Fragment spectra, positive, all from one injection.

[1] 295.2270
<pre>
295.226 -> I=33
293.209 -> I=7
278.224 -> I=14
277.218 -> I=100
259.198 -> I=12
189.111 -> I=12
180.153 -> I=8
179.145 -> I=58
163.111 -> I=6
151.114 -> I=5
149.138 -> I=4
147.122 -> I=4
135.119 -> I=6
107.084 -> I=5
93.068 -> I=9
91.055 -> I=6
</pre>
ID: C18H31O3+; most likely C18H30O3 as [M+H]+. No structure assigned. Class: Fatty Acyls. tR 6.0 min.
Annotated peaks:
295.226 C18H31O3+ precursor
277.218 C18H29O2+ loss of H2O
179.145 C12H19O+
163.111 C11H15O+
151.114 C10H15O+
135.119 C10H15+
107.084 C8H11+
93.068 C7H9+
91.055 C7H7+

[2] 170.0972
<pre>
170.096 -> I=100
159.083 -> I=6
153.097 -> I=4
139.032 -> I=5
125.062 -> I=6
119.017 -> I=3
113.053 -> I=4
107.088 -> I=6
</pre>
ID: No confident match or formula. tR 5.3 min.

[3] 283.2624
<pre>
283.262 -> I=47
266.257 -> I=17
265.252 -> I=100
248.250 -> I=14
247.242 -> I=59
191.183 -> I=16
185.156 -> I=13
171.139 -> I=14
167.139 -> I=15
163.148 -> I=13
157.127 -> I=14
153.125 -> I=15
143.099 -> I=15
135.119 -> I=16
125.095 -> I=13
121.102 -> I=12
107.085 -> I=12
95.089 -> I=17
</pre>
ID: The ion is C18H35O2+. tR 7.7 min.
Annotated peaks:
283.262 C18H35O2+ precursor
265.252 C18H33O+ loss of H2O
247.242 C18H31+ loss of 2 H2O
185.156 C11H21O2+ loss of C7H14
171.139 C10H19O2+
125.095 C8H13O+
121.102 C9H13+
107.085 C8H11+

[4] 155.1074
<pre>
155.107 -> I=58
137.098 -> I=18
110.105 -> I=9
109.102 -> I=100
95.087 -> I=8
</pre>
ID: C9H15O2+; most likely C9H14O2 as [M+H]+. No structure assigned. tR 4.3 min.
Annotated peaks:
155.107 C9H15O2+ precursor
109.102 C8H13+ loss of CH2O2
95.087 C7H11+ loss of C2H4O2
Chance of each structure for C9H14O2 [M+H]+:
2-nonen-4-olide, CCCCCC1C=CC(=O)O1 (0.43)
2-butan-2-yl-2,3-dihydropyran-6-one, CCC(C)C1CC=CC(=O)O1 (0.05)
2-butyl-3-methyl-2H-furan-5-one, CCCCC1OC(=O)C=C1C (0.03)
something else (0.49)

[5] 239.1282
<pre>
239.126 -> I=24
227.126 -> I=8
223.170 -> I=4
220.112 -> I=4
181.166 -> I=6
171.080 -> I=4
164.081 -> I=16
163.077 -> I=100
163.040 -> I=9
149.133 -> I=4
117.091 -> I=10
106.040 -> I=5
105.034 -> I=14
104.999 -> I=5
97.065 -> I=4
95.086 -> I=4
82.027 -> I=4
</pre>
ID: C13H19O4+; most likely C13H18O4 as [M+H]+. No structure assigned. Class: Benzene and substituted derivatives. tR 4.5 min.
Annotated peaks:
239.126 C13H19O4+ precursor
171.080 C12H11O+ loss of CH8O3
163.077 C10H11O2+ loss of C3H8O2
149.133 C11H17+ loss of C2H2O4
117.091 C6H13O2+
105.034 C7H5O+
97.065 C6H9O+
95.086 C7H11+
Chance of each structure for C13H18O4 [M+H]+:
1-(2-hydroxypropoxy)propan-2-yl benzoate, CC(O)COCC(C)OC(=O)c1ccccc1 (0.30)
3-(3-hydroxypropoxy)propyl benzoate, O=C(OCCCOCCCO)c1ccccc1 (0.12)
2-(2-hydroxypropoxy)propyl benzoate, CC(O)COC(C)COC(=O)c1ccccc1 (0.06)
1-(1-hydroxypropan-2-yloxy)propan-2-yl benzoate, CC(CO)OCC(C)OC(=O)c1ccccc1 (0.06)
2-(1-hydroxypropan-2-yloxy)propyl benzoate, CC(CO)OC(C)COC(=O)c1ccccc1 (0.03)
something else (0.43)

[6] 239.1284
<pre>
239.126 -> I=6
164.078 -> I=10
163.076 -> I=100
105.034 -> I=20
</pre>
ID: C13H19O4+; most likely C13H18O4 as [M+H]+. No structure assigned. Class: Benzene and substituted derivatives. tR 4.0 min.
Annotated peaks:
239.126 C13H19O4+ precursor
163.076 C10H11O2+ loss of C3H8O2
105.034 C7H5O+
Chance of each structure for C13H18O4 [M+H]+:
1-(2-hydroxypropoxy)propan-2-yl benzoate, CC(O)COCC(C)OC(=O)c1ccccc1 (0.30)
3-(3-hydroxypropoxy)propyl benzoate, O=C(OCCCOCCCO)c1ccccc1 (0.12)
2-(2-hydroxypropoxy)propyl benzoate, CC(O)COC(C)COC(=O)c1ccccc1 (0.06)
1-(1-hydroxypropan-2-yloxy)propan-2-yl benzoate, CC(CO)OCC(C)OC(=O)c1ccccc1 (0.06)
2-(1-hydroxypropan-2-yloxy)propyl benzoate, CC(CO)OC(C)COC(=O)c1ccccc1 (0.03)
something else (0.43)

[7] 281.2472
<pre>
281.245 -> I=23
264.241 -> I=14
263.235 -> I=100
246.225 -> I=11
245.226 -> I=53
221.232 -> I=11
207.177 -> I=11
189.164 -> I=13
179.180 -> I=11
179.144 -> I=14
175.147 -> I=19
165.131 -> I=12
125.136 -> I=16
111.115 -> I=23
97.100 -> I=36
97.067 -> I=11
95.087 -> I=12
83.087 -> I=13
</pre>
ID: The ion is C18H33O2+. Class: Fatty Acyls. tR 6.0 min.
Annotated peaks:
281.245 C18H33O2+ precursor
263.235 C18H31O+ loss of H2O
245.226 C18H29+ loss of 2 H2O
207.177 C14H23O+ loss of C4H10O
179.180 C13H23+
179.144 C12H19O+
97.100 C7H13+
97.067 C6H9O+
95.087 C7H11+
83.087 C6H11+

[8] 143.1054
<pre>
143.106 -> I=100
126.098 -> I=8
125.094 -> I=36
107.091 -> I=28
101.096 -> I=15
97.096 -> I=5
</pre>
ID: C8H15O2+; most likely C8H14O2 as [M+H]+. No structure assigned. tR 4.9 min.
Annotated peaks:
143.106 C8H15O2+ precursor
125.094 C8H13O+ loss of H2O
101.096 C6H13O+ loss of C2H2O
Chance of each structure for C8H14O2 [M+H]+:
CCCC1CCCC(=O)O1 (0.38)
5-ethyl-4,4-dimethyloxolan-2-one, CCC1OC(=O)CC1(C)C (0.13)
gamma-Octanolactone, CCCCC1CCC(=O)O1 (0.10)
something else (0.39)

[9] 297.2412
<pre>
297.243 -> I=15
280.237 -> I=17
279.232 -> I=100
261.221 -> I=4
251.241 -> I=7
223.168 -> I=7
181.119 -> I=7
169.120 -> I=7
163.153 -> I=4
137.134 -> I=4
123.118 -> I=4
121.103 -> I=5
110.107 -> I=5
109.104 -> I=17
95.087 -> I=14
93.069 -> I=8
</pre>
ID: The ion is C18H33O3+. tR 6.3 min.
Annotated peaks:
297.243 C18H33O3+ precursor
279.232 C18H31O2+ loss of H2O
261.221 C18H29O+ loss of 2 H2O
223.168 C14H23O2+ loss of C4H10O
169.120 C10H17O2+
137.134 C10H17+
123.118 C9H15+
121.103 C9H13+
95.087 C7H11+
93.069 C7H9+

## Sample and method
Source given for the study: environmental samples
Instrument: maXis
Study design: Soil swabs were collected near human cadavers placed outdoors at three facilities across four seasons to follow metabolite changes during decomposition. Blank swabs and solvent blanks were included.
Sample metadata: material: soil swab near human cadaver; method: reverse phase C18, positive ESI, maXis II; setting: temperate forest facility; treatment: cadaver decomposition
Project: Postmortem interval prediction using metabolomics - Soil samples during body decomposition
